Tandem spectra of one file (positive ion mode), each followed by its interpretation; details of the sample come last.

add_spectrum(title="S1", z="1+", parent_mz=186.1854, peaks={55.9351: 101, 71.0862: (230, "C5H11+"), 90.9480: 36, 105.9353: 40, 113.9642: 24, 116.1073: (739, "C6H14NO+ (loss of C5H10)"), 118.9428: 26, 123.9460: 36, 128.9510: 50, 136.9531: 31, 146.9614: 47, 163.9403: 58, 181.9508: 61, 186.1854: (999, "precursor")})
-> Likely formula C11H23NO ([M+H]+, ion C11H24NO+). tR 9.2 min.
Chance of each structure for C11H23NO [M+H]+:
3-methyl-N-(2-methylbutyl)pentanamide, CCC(C)CNC(=O)CC(C)CC, p=16%
CCC(C)CNC(=O)C(C)C(C)C (in silico), p=15%
N-[(2S)-2-methylbutyl]hexanamide, CCCCCC(=O)NCC(C)CC, p=4%
something else, p=65%

add_spectrum(title="S2", z="1+", parent_mz=357.2062, peaks={57.0707: 39, 109.1019: 37, 143.0857: (51, "C11H11+"), 171.0805: (43, "C12H11O+"), 185.0961: (338, "C13H13O+"), 199.1126: (56, "C14H15O+"), 224.2211: 49, 293.1898: 63, 303.3250: 38, 311.2004: 155, 339.1520: 69, 339.1957: (999, "C22H27O3+ (loss of H2O)"), 339.2419: 49, 357.2053: (592, "precursor")})
-> The ion is C22H29O4+. tR 9.3 min.

add_spectrum(title="S3", z="1+", parent_mz=201.1276, peaks={67.0549: (118, "C5H7+"), 95.0496: (290, "C6H7O+"), 119.0858: (498, "C9H11+ (loss of C5H6O)"), 131.0855: (83, "C10H11+ (loss of C4H6O)"), 143.0855: (42, "C11H11+ (loss of C3H6O)"), 145.1014: (119, "C11H13+ (loss of C3H4O)"), 158.1091: 42, 159.0803: (44, "C11H11O+ (loss of C3H6)"), 159.1172: (93, "C12H15+ (loss of C2H2O)"), 168.0936: (125, "C13H12+•"), 173.1326: (240, "C13H17+ (loss of CO)"), 183.1170: (230, "C14H15+ (loss of H2O)"), 186.1039: 46, 201.1275: (999, "precursor")})
-> The ion is C14H17O+. Likely class: Benzene and substituted derivatives. tR 9.3 min.

add_spectrum(title="S4", z="1+", parent_mz=219.1956, peaks={55.0550: (389, "C4H7+"), 57.0705: (999, "C4H9+"), 83.0861: (230, "C6H11+"), 89.0602: 994, 101.0964: (408, "C6H13O+"), 107.0704: (164, "C4H11O3+"), 119.0859: 77, 121.1015: (102, "C9H13+ (loss of C3H14O3)"), 145.1016: 80, 158.0968: 85, 173.1198: 84, 187.0867: 224, 201.1637: 105, 203.1433: 127})
-> Likely formula C12H26O3 ([M+H]+, ion C12H27O3+). Likely class: Organooxygen compounds. tR 9.4 min.
Chance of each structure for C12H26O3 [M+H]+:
1-[2-(2-butoxyethoxy)ethoxy]butane, CCCCOCCOCCOCCCC, p=48%
something else, p=52%

add_spectrum(title="S5", z="1+", parent_mz=341.2112, peaks={67.0549: (54, "C5H7+"), 77.0058: 53, 81.0703: (74, "C6H9+"), 93.0701: (34, "C7H9+"), 95.0164: 103, 95.0859: (57, "C7H11+"), 107.0855: (32, "C8H11+"), 109.1015: (47, "C8H13+"), 145.1011: (32, "C11H13+"), 155.0855: (180, "C12H11+"), 173.0963: (87, "C12H13O+"), 218.1738: 40, 323.2389: 74, 341.2109: (999, "precursor")})
-> The ion is C22H29O3+. tR 9.4 min.
Chance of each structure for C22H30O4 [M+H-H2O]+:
Canrenoic acid, CC12CCC(=O)C=C1C=CC1C2CCC2(C)C1CCC2(O)CCC(=O)O, p=30%
something else, p=70%

add_spectrum(title="S6", z="1+", parent_mz=307.1908, peaks={57.0706: (97, "C4H9+"), 71.0495: (109, "C4H7O+"), 80.9482: 88, 81.0702: (141, "C6H9+"), 83.0861: (120, "C6H11+"), 95.0859: (156, "C7H11+"), 213.0076: 94, 214.9860: 127, 221.1223: 125, 229.0008: 184, 261.1842: 176, 289.1805: (999, "C18H25O3+ (loss of H2O)"), 289.2163: 122, 307.1899: (911, "precursor")})
-> The ion is C18H27O4+. tR 9.5 min.

add_spectrum(title="S7", z="1+", parent_mz=327.2319, peaks={77.0059: 69, 95.0163: 167, 109.1013: (46, "C8H13+"), 117.0702: (140, "C9H9+"), 131.0856: (71, "C10H11+"), 133.1013: (371, "C10H13+"), 145.1012: (81, "C11H13+"), 157.1013: (41, "C12H13+"), 159.1169: (999, "C12H15+"), 173.1326: (193, "C13H17+"), 185.1329: 39, 199.1482: (60, "C15H19+"), 285.1852: 39, 327.2318: (546, "precursor")})
-> Likely formula C22H30O2 ([M+H]+, ion C22H31O2+). Likely class: Prenol lipids. tR 9.5 min.
Chance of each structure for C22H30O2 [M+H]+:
CC(C)c1ccc2c(c1)CCC1C(C)(C=CC(=O)O)CCCC21C, p=32%
C=Cc1cc2c(cc1C(C)C)CCC1C(C)(C(=O)O)CCCC21C, p=17%
something else, p=51%

add_spectrum(title="S8", z="1+", parent_mz=295.2268, peaks={55.0550: (260, "C4H7+"), 57.0706: (999, "C4H9+"), 67.0549: (242, "C5H7+"), 71.0861: (965, "C5H11+"), 81.0703: (513, "C6H9+"), 93.0702: (279, "C7H9+"), 95.0858: (178, "C7H11+"), 109.1014: (171, "C8H13+"), 119.0857: (186, "C9H11+"), 137.0963: (183, "C9H13O+"), 141.1274: (805, "C9H17O+"), 169.1007: 213, 171.1167: 257, 211.1480: (523, "C16H19+ (loss of C2H12O3)")})
-> The ion is C18H31O3+. tR 9.5 min.

add_spectrum(title="S9", z="1+", parent_mz=267.2108, peaks={67.0549: (121, "C5H7+"), 69.0706: (163, "C5H9+"), 81.0704: (216, "C6H9+"), 83.0857: (107, "C6H11+"), 95.0861: (300, "C7H11+"), 109.1019: (156, "C8H13+"), 155.0852: (100, "C12H11+"), 169.1013: (687, "C13H13+ (loss of C7H14)"), 173.1325: (85, "C13H17+ (loss of C7H10)"), 183.1164: (190, "C14H15+ (loss of C6H12)"), 197.1329: (165, "C15H17+ (loss of C5H10)"), 211.1482: (999, "C16H19+ (loss of C4H8)"), 225.1636: (494, "C17H21+ (loss of C3H6)"), 267.2113: (381, "precursor")})
-> The ion is C20H27+. tR 9.5 min.

add_spectrum(title="S10", z="1+", parent_mz=197.1902, peaks={57.0706: (999, "C4H9+"), 67.0548: (205, "C5H7+"), 69.0706: (201, "C5H9+"), 71.0497: (259, "C4H7O+"), 71.0862: (394, "C5H11+"), 80.9483: 196, 81.0705: (320, "C6H9+"), 85.0652: (146, "C5H9O+"), 85.1016: (167, "C6H13+"), 95.0862: (425, "C7H11+"), 109.1016: (315, "C8H13+ (loss of C5H12O)"), 123.1165: (150, "C9H15+ (loss of C4H10O)"), 127.1122: (219, "C8H15O+ (loss of C5H10)"), 197.1888: (187, "precursor")})
-> The ion is C13H25O+. tR 9.5 min.

add_spectrum(title="S11", z="1+", parent_mz=281.2477, peaks={55.0550: (442, "C4H7+"), 57.0706: (599, "C4H9+"), 67.0549: (429, "C5H7+"), 69.0705: (999, "C5H9+"), 71.0861: (567, "C5H11+"), 81.0705: (995, "C6H9+"), 83.0861: (833, "C6H11+"), 95.0860: (928, "C7H11+"), 97.1016: (642, "C7H13+"), 107.0859: (243, "C8H11+"), 109.1016: (511, "C8H13+"), 119.0858: (240, "C9H11+"), 133.1013: (280, "C10H13+"), 147.1167: (235, "C11H15+")})
-> The ion is C18H33O2+. Likely class: Fatty Acyls. tR 9.5 min.

add_spectrum(title="S12", z="1+", parent_mz=347.2219, peaks={59.0498: (121, "C3H7O+"), 69.0704: (51, "C5H9+"), 80.9482: 58, 105.0701: (54, "C8H9+"), 107.0859: (999, "C8H11+"), 109.1015: (69, "C8H13+"), 147.1169: (71, "C11H15+"), 163.0754: (709, "C10H11O2+"), 165.1274: (705, "C11H17O+"), 175.1121: (57, "C12H15O+"), 193.1210: 54, 311.1992: 56, 329.2102: 95, 347.2184: 111})
-> Likely formula C21H30O4 ([M+H]+, ion C21H31O4+). tR 9.6 min.

add_spectrum(title="S13", z="1+", parent_mz=197.0963, peaks={57.0706: 23, 81.0704: 21, 95.0860: 32, 105.0339: (999, "C7H5O+ (loss of C7H8)"), 119.0494: (396, "C8H7O+ (loss of C6H6)"), 197.0963: (210, "precursor")})
-> The ion is C14H13O+. Likely class: Benzene and substituted derivatives. tR 9.6 min.

add_spectrum(title="S14", z="1+", parent_mz=263.2371, peaks={67.0549: (526, "C5H7+"), 69.0705: (407, "C5H9+"), 81.0705: (924, "C6H9+"), 83.0860: (360, "C6H11+"), 93.0704: (382, "C7H9+"), 95.0861: (999, "C7H11+"), 109.1015: (645, "C8H13+"), 121.1014: (495, "C9H13+"), 123.1172: (356, "C9H15+"), 133.1014: (479, "C10H13+"), 135.1169: (354, "C10H15+"), 147.1172: (365, "C11H15+"), 245.2264: 746, 263.2359: (776, "precursor")})
-> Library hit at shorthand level: FA 18:2 | C18H32O2 | [M+H-H2O]+. Class: fatty acid. tR 9.6 min.

add_spectrum(title="S15", z="1+", parent_mz=390.3005, peaks={57.0705: (102, "C4H9+"), 60.0053: 22, 62.9332: 23, 74.0970: (999, "C4H12N+"), 80.9479: 23, 105.8894: 25, 303.3324: 23, 390.3019: (419, "precursor")})
-> The ion is C24H40NO3+. tR 9.7 min.

add_spectrum(title="S16", z="1+", parent_mz=257.1901, peaks={80.9484: 101, 159.1171: (61, "C12H15+ (loss of C6H10O)"), 173.1328: (104, "C13H17+ (loss of C5H8O)"), 197.1322: 35, 199.1480: (55, "C15H19+ (loss of C3H6O)"), 201.1282: (45, "C14H17O+ (loss of C4H8)"), 209.1326: (66, "C16H17+ (loss of C2H8O)"), 210.9527: 69, 215.1426: 44, 215.1799: (42, "C16H23+ (loss of C2H2O)"), 224.1561: (553, "C17H20+•"), 239.1796: (942, "C18H23+ (loss of H2O)"), 239.2074: 39, 257.1899: (999, "precursor")})
-> The ion is C18H25O+. tR 9.7 min.

add_spectrum(title="S17", z="1+", parent_mz=193.1589, peaks={59.0499: 217, 69.0705: (171, "C5H9+"), 81.0704: (310, "C6H9+"), 83.0861: (495, "C6H11+"), 93.0704: (291, "C7H9+"), 95.0860: (770, "C7H11+ (loss of C6H10O)"), 107.0859: (573, "C8H11+ (loss of C5H10O)"), 109.1015: (331, "C8H13+ (loss of C5H8O)"), 119.0858: (320, "C9H11+ (loss of C4H10O)"), 133.1013: (319, "C10H13+ (loss of C3H8O)"), 135.1170: (999, "C10H15+ (loss of C3H6O)"), 137.0961: (191, "C9H13O+ (loss of C4H8)"), 175.1483: (390, "C13H19+ (loss of H2O)"), 193.1584: (320, "precursor")})
-> Level 3: related to the [M+H-H2O]+ ion of 1-methyl-4-(6-methylhept-5-en-2-yl)-2,3-dioxabicyclo[2.2.2]oct-5-ene, CC(C)=CCCC(C)C12C=CC(C)(CC1)OO2, with -C2H2 (-26.0157 Da). Ion formula C13H21O+. The formula is firmer than the structure. tR 9.8 min.

add_spectrum(title="S18", z="1+", parent_mz=350.3054, peaks={67.0549: (718, "C5H7+"), 69.0705: (542, "C5H9+"), 74.0971: 326, 79.0550: (413, "C6H7+"), 81.0705: (999, "C6H9+"), 83.0862: (317, "C6H11+"), 93.0704: (636, "C7H9+"), 95.0860: (960, "C7H11+"), 107.0859: (540, "C8H11+"), 109.1015: (486, "C8H13+"), 121.1014: (647, "C9H13+"), 184.1334: (369, "C10H18NO2+"), 315.2674: 358, 333.2782: 664})
-> The ion is C22H40NO2+. tR 9.8 min.

add_spectrum(title="S19", z="1+", parent_mz=342.3004, peaks={57.0704: (170, "C4H9+"), 62.0605: (179, "C2H8NO+"), 67.0547: (71, "C5H7+"), 74.0971: (999, "C4H12N+"), 80.9481: 121, 81.0704: (70, "C6H9+"), 148.8256: 60, 217.8105: 269, 303.3323: 95})
-> The ion is C20H40NO3+. tR 9.9 min.

add_spectrum(title="S20", z="1+", parent_mz=366.3005, peaks={67.0548: (241, "C5H7+"), 69.0705: (207, "C5H9+"), 71.0862: (253, "C5H11+"), 74.0972: (188, "C4H12N+"), 81.0704: (299, "C6H9+"), 93.0702: (190, "C7H9+"), 95.0861: (415, "C7H11+"), 99.0810: (202, "C6H11O+"), 109.1013: (238, "C8H13+"), 137.0964: (278, "C9H13O+"), 151.1118: (999, "C10H15O+"), 233.1896: 318, 331.2629: 532, 349.2737: 448})
-> The ion is C22H40NO3+. tR 10.0 min.

add_spectrum(title="S21", z="1+", parent_mz=258.2429, peaks={57.0706: (207, "C4H9+"), 58.0658: 38, 62.0607: (187, "C2H8NO+"), 71.0862: (128, "C5H11+"), 72.0450: (203, "C3H6NO+"), 82.9456: 34, 85.1015: (46, "C6H13+"), 86.0606: 21, 90.0556: 31, 212.2370: (124, "C14H30N+ (loss of CH2O2)"), 224.2394: 22, 230.2480: (999, "C14H32NO+ (loss of CO)"), 240.2321: (385, "C15H30NO+ (loss of H2O)"), 258.2432: (542, "precursor")})
-> Likely formula C15H31NO2 ([M+H]+, ion C15H32NO2+). Likely class: Carboxylic acids and derivatives. tR 10.0 min.
Chance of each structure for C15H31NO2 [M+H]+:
CCCCCCCCCCCCN(C=O)CCO (in silico), p=20%
something else, p=80%

add_spectrum(title="S22", z="1+", parent_mz=231.1745, peaks={107.0859: (101, "C8H11+"), 109.1016: (110, "C8H13+"), 119.0856: (203, "C9H11+"), 121.1012: (92, "C9H13+"), 133.1012: (160, "C10H13+ (loss of C6H10O)"), 147.0807: (169, "C10H11O+ (loss of C6H12)"), 147.1167: (95, "C11H15+ (loss of C5H8O)"), 161.1329: (118, "C12H17+ (loss of C4H6O)"), 175.1118: (131, "C12H15O+ (loss of C4H8)"), 188.1207: (114, "C13H16O+•"), 189.1278: (233, "C13H17O+ (loss of C3H6)"), 207.9720: 92, 213.1631: 90, 231.1743: (999, "precursor")})
-> The ion is C16H23O+. tR 10.0 min.

add_spectrum(title="S23", z="1+", parent_mz=372.3474, peaks={55.0550: (389, "C4H7+"), 57.0706: (507, "C4H9+"), 67.0549: (315, "C5H7+"), 69.0705: (999, "C5H9+"), 71.0862: (430, "C5H11+"), 81.0705: (699, "C6H9+"), 83.0861: (958, "C6H11+"), 95.0860: (775, "C7H11+"), 97.1016: (869, "C7H13+"), 109.1016: (409, "C8H13+"), 111.1172: (373, "C8H15+"), 121.1015: (206, "C9H13+"), 123.1170: (241, "C9H15+"), 319.2994: 294})
-> The ion is C22H46NO3+. tR 10.0 min.

add_spectrum(title="S24", z="1+", parent_mz=272.2585, peaks={57.0706: (123, "C4H9+"), 62.0607: (999, "C2H8NO+"), 67.0549: (20, "C5H7+"), 69.0705: (25, "C5H9+"), 71.0862: (94, "C5H11+"), 81.0704: (35, "C6H9+"), 85.1018: (56, "C6H13+"), 95.0856: (41, "C7H11+"), 109.1012: 26, 230.2472: 37, 254.2488: (61, "C16H32NO+ (loss of H2O)"), 255.2317: 100, 272.2571: (42, "precursor")})
-> Putatively Myristoyl Ethanolamide (C16H33NO2, [M+H]+): CCCCCCCCCCCCCC(=O)NCCO Chain, branch and double-bond positions are not determined. Class: Organic nitrogen compounds / Organonitrogen compounds. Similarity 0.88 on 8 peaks. tR 10.1 min.

add_spectrum(title="S25", z="1+", parent_mz=265.1588, peaks={57.0706: (179, "C4H9+"), 67.0550: (215, "C5H7+"), 69.0704: (226, "C5H9+"), 81.0703: (291, "C6H9+"), 95.0858: (303, "C7H11+"), 105.0340: (376, "C7H5O+"), 119.0860: (217, "C9H11+"), 121.1017: (188, "C9H13+"), 181.1012: (999, "C14H13+ (loss of C5H8O)"), 187.1118: (270, "C13H15O+ (loss of C6H6)"), 209.0964: (834, "C15H13O+ (loss of C4H8)"), 232.1249: (277, "C18H16+•"), 247.1486: (348, "C19H19+ (loss of H2O)"), 265.1581: (641, "precursor")})
-> The ion is C19H21O+. tR 10.1 min.

add_spectrum(title="S26", z="1+", parent_mz=289.2163, peaks={83.0861: 32, 107.0857: 30, 121.1015: 29, 133.1013: 33, 161.0962: (142, "C11H13O+"), 161.1324: 34, 173.1326: 33, 175.1115: (110, "C12H15O+"), 189.1274: (277, "C13H17O+"), 205.1590: (77, "C14H21O+ (loss of C5H8O)"), 231.1744: (999, "C16H23O+ (loss of C3H6O)"), 233.1537: 36, 247.2056: (52, "C17H27O+ (loss of C2H2O)"), 289.2160: (401, "precursor")})
-> The ion is C19H29O2+. tR 10.1 min.

add_spectrum(title="S27", z="1+", parent_mz=251.2007, peaks={69.0705: (159, "C5H9+"), 81.0705: (240, "C6H9+"), 83.0861: (190, "C6H11+"), 93.0703: (163, "C7H9+"), 95.0860: (306, "C7H11+"), 97.0652: (999, "C6H9O+"), 107.0859: (183, "C8H11+"), 109.1015: (217, "C8H13+"), 113.0600: (463, "C6H9O2+"), 121.1014: (179, "C9H13+"), 125.0599: (711, "C7H9O2+"), 191.1795: (692, "C14H23+ (loss of C2H4O2)"), 233.1900: (157, "C16H25O+ (loss of H2O)"), 251.1996: (387, "precursor")})
-> The ion is C16H27O2+. tR 10.2 min.

add_spectrum(title="S28", z="1+", parent_mz=225.1850, peaks={55.0550: (365, "C4H7+"), 69.0705: (839, "C5H9+"), 81.0704: (601, "C6H9+"), 95.0860: (841, "C7H11+"), 97.1015: (371, "C7H13+"), 105.0340: 482, 109.1015: (999, "C8H13+"), 113.0599: (588, "C6H9O2+"), 123.0807: (429, "C8H11O+"), 123.1170: (700, "C9H15+"), 127.0754: (369, "C7H11O2+ (loss of C7H14)"), 137.0962: (481, "C9H13O+ (loss of C5H12O)"), 141.0909: (470, "C8H13O2+ (loss of C6H12)"), 151.1117: (499, "C10H15O+ (loss of C4H10O)")})
-> The ion is C14H25O2+. tR 10.2 min.

add_spectrum(title="S29", z="1+", parent_mz=191.1796, peaks={57.0707: (109, "C4H9+"), 69.0705: (271, "C5H9+"), 81.0704: (114, "C6H9+"), 83.0861: (212, "C6H11+"), 93.0703: (261, "C7H9+ (loss of C7H14)"), 95.0860: (514, "C7H11+ (loss of C7H12)"), 97.1016: (118, "C7H13+ (loss of C7H10)"), 107.0858: (425, "C8H11+ (loss of C6H12)"), 109.1015: (454, "C8H13+ (loss of C6H10)"), 121.1014: (674, "C9H13+ (loss of C5H10)"), 135.1169: (667, "C10H15+ (loss of C4H8)"), 149.1326: (298, "C11H17+ (loss of C3H6)"), 168.0551: 107, 191.1794: (999, "precursor")})
-> The ion is C14H23+. Possibly an in-source product of S27. tR 10.2 min.

add_spectrum(title="S30", z="1+", parent_mz=542.4266, peaks={57.0706: (285, "C4H9+"), 71.0863: (232, "C5H11+"), 73.0658: (51, "C4H9O+"), 74.0971: 215, 85.1018: (246, "C6H13+"), 87.0445: (46, "C4H7O2+"), 89.0603: (999, "C4H9O2+"), 106.8805: 33, 117.0915: (46, "C6H13O2+"), 133.0860: (459, "C6H13O3+"), 177.1121: (114, "C8H17O4+"), 197.9089: 38, 217.8175: 180, 303.3345: 51})
-> The ion is C27H60NO9+. Likely class: Organooxygen compounds. tR 10.2 min.

add_spectrum(title="S31", z="1+", parent_mz=228.2324, peaks={57.0564: 10, 57.0597: 9, 57.0705: (25, "C4H9+"), 71.0861: (50, "C5H11+"), 74.0970: (23, "C4H12N+"), 81.0702: 6, 95.0858: (11, "C7H11+"), 98.0967: (12, "C6H12N+"), 99.0806: (12, "C6H11O+"), 116.1073: (49, "C6H14NO+"), 130.1591: (185, "C8H20N+ (loss of C6H10O)"), 172.1696: (155, "C10H22NO+ (loss of C4H8)"), 224.2343: 7, 228.2322: (999, "precursor")})
-> Likely formula C14H29NO ([M+H]+, ion C14H30NO+). Likely class: Fatty Acyls. tR 10.2 min.

add_spectrum(title="S32", z="1+", parent_mz=349.2948, peaks={55.0550: (58, "C4H7+"), 57.0706: (430, "C4H9+"), 67.0550: (90, "C5H7+"), 69.0706: (104, "C5H9+"), 71.0862: (284, "C5H11+"), 81.0705: (94, "C6H9+"), 83.0860: (93, "C6H11+"), 85.1017: (222, "C6H13+"), 89.0602: 999, 93.0705: (76, "C7H9+"), 95.0860: (131, "C7H11+"), 97.1017: (63, "C7H13+"), 121.1015: (85, "C9H13+"), 133.0860: 298})
-> Likely formula C19H40O5 ([M+H]+, ion C19H41O5+). Likely class: Organooxygen compounds. tR 10.3 min.
Chance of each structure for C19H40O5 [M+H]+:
2-[2-[2-(2-undecoxyethoxy)ethoxy]ethoxy]ethanol, CCCCCCCCCCCOCCOCCOCCOCCO, p=43%
something else, p=57%

add_spectrum(title="S33", z="1+", parent_mz=371.2581, peaks={71.0499: (48, "C4H7O+"), 133.1014: (999, "C10H13+"), 151.1118: (95, "C10H15O+"), 153.0911: (176, "C9H13O2+"), 173.1326: (154, "C13H17+"), 175.1120: (168, "C12H15O+"), 175.1483: (305, "C13H19+"), 201.1278: (42, "C14H17O+"), 229.1224: (127, "C15H17O2+"), 241.1589: (318, "C17H21O+"), 283.2058: (56, "C20H27O+ (loss of C4H8O2)"), 311.2006: 38, 329.2112: (672, "C21H29O3+ (loss of C3H6)"), 371.2574: (168, "precursor")})
-> The ion is C24H35O3+. tR 10.5 min.

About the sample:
MS platform: Q Exactive HF
Study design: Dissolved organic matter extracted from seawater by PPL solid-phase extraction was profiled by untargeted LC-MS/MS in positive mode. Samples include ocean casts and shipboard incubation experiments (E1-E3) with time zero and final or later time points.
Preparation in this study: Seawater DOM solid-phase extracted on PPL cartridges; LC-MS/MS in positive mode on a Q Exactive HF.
Run details: run type: pooled QC; method: LC-MS/MS positive mode, Q Exactive HF
Data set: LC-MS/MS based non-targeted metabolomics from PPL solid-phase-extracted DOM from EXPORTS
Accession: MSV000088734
